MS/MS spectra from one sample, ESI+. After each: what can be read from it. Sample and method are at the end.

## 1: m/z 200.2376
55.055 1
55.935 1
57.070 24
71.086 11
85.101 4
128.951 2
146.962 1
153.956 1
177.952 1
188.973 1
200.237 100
Ion formula C13H30N+; adduct and structure open. Likely class: Organonitrogen compounds. Estimated probability 1.00. tR 6.1 min.
Peak formulas, by exact mass: 57.070 = C4H9+; 71.086 = C5H11+; 85.101 = C6H13+; 200.237 = C13H30N+ (precursor)

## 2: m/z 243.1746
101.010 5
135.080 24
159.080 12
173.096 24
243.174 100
Ion formula C17H23O+; adduct and structure open. Estimated probability 1.00. tR 7.5 min.
Possible structures for C17H22O [M+H]+ (probability): CC1(C)CCC(C)(C)c2cc3c(cc21)CCC3=O, p=0.33; 4-[(E)-3,5-dimethylidenehept-1-enyl]-2-ethylphenol, C=C(C=Cc1ccc(O)c(CC)c1)CC(=C)CC, p=0.03; none of these, p=0.64
Peak formulas, by exact mass: 135.080 = C9H11O+; 159.080 = C11H11O+ loss of C6H12; 173.096 = C12H13O+ loss of C5H10; 243.174 = C17H23O+ (precursor)

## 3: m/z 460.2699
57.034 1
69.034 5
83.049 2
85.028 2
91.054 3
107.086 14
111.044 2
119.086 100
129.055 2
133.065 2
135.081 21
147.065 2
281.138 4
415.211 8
Precursor ion composition C26H38NO6+; no structure assigned. tR 6.6 min.
Peak formulas, by exact mass: 69.034 = C4H5O+; 107.086 = C8H11+; 119.086 = C9H11+; 135.081 = C9H11O+; 415.211 = C24H31O6+ loss of C2H7N

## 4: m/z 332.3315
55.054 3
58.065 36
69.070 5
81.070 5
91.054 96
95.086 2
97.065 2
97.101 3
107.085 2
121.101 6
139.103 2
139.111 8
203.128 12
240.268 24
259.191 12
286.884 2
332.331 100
Ion formula C23H42N+; adduct and structure open. Likely class: Benzene and substituted derivatives. Estimated probability 1.00. tR 7.1 min.
Peak formulas, by exact mass: 58.065 = C3H8N+; 69.070 = C5H9+; 81.070 = C6H9+; 91.054 = C7H7+; 121.101 = C9H13+; 240.268 = C16H34N+ loss of C7H8; 332.331 = C23H42N+ (precursor)

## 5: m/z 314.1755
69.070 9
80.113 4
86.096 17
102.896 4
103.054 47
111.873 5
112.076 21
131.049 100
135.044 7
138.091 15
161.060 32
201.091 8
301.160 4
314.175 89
Ion formula C19H24NO3+; adduct and structure open. Likely class: Benzodioxoles. Estimated probability 1.00. tR 6.8 min.
Peak formulas, by exact mass: 69.070 = C5H9+; 86.096 = C5H12N+; 103.054 = C8H7+; 112.076 = C6H10NO+; 131.049 = C9H7O+; 135.044 = C8H7O2+; 138.091 = C8H12NO+; 161.060 = C10H9O2+; 201.091 = C13H13O2+; 314.175 = C19H24NO3+ (precursor)

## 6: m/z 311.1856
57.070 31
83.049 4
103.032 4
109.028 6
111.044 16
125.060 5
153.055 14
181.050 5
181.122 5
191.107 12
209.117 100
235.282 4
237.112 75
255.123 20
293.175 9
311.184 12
Ion formula C17H27O5+; adduct and structure open. Estimated probability 0.99. tR 6.4 min.
Peak formulas, by exact mass: 57.070 = C4H9+; 83.049 = C5H7O+; 109.028 = C6H5O2+; 111.044 = C6H7O2+; 125.060 = C7H9O2+; 153.055 = C8H9O3+; 181.050 = C9H9O4+; 181.122 = C11H17O2+; 191.107 = C12H15O2+; 209.117 = C12H17O3+; 237.112 = C13H17O4+ loss of C4H10O; 255.123 = C13H19O5+ loss of C4H8; 293.175 = C17H25O4+ loss of H2O; 311.184 = C17H27O5+ (precursor)

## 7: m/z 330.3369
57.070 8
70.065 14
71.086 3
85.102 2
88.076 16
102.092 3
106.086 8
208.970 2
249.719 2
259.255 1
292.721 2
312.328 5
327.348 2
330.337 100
Ion formula C20H44NO2+; adduct and structure open. Estimated probability 1.00. tR 6.9 min.
Peak formulas, by exact mass: 57.070 = C4H9+; 71.086 = C5H11+; 85.102 = C6H13+; 330.337 = C20H44NO2+ (precursor)

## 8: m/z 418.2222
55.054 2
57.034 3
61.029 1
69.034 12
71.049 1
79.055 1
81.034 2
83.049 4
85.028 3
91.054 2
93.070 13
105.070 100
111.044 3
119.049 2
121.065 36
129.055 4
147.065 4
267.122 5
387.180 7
Formula only (level 4): C22H29N5O2, [M+Na]+. tR 6.2 min.
Peak formulas, by exact mass: 69.034 = C4H5O+; 93.070 = C7H9+; 105.070 = C8H9+; 121.065 = C8H9O+; 267.122 = C13H16N4NaO+; 387.180 = C21H24N4NaO2+ loss of CH5N

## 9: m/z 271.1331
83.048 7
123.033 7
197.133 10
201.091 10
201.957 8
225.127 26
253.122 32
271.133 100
C17H19O3+; most likely C17H18O3 as [M+H]+. No structure assigned. Estimated probability 0.83. tR 6.7 min.
Possible structures for C17H18O3 [M+H]+ (probability): Neocryptotanshinone II, CC1=C(O)C(=O)c2c(ccc3c2CCCC3(C)C)C1=O, p=0.09; CC1=C(O)C(=O)c2ccc3c(c2C1=O)CCCC3(C)C, p=0.06; none of these, p=0.85
Peak formulas, by exact mass: 197.133 = C15H17+ loss of C2H2O3; 201.091 = C13H13O2+ loss of C4H6O; 225.127 = C16H17O+ loss of CH2O2; 253.122 = C17H17O2+ loss of H2O; 271.133 = C17H19O3+ (precursor)

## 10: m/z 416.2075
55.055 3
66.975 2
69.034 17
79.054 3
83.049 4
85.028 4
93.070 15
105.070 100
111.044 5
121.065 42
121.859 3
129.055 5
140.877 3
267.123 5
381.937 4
Formula only (level 4): ion C23H30NO6+; adduct uncertain. tR 6.2 min.
Peak formulas, by exact mass: 69.034 = C4H5O+; 83.049 = C5H7O+; 93.070 = C7H9+; 105.070 = C8H9+; 111.044 = C6H7O2+; 121.065 = C8H9O+; 129.055 = C6H9O3+; 267.123 = C14H19O5+

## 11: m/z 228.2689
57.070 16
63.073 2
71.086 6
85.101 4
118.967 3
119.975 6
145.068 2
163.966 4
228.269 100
Ion formula C15H34N+; adduct and structure open. Likely class: Organonitrogen compounds. Estimated probability 1.00. tR 6.6 min.
Peak formulas, by exact mass: 57.070 = C4H9+; 71.086 = C5H11+; 85.101 = C6H13+; 228.269 = C15H34N+ (precursor)

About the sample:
Organism or sample type: Homo sapiens
MS platform: Q Exactive
Clinical group: cystic fibrosis
Project: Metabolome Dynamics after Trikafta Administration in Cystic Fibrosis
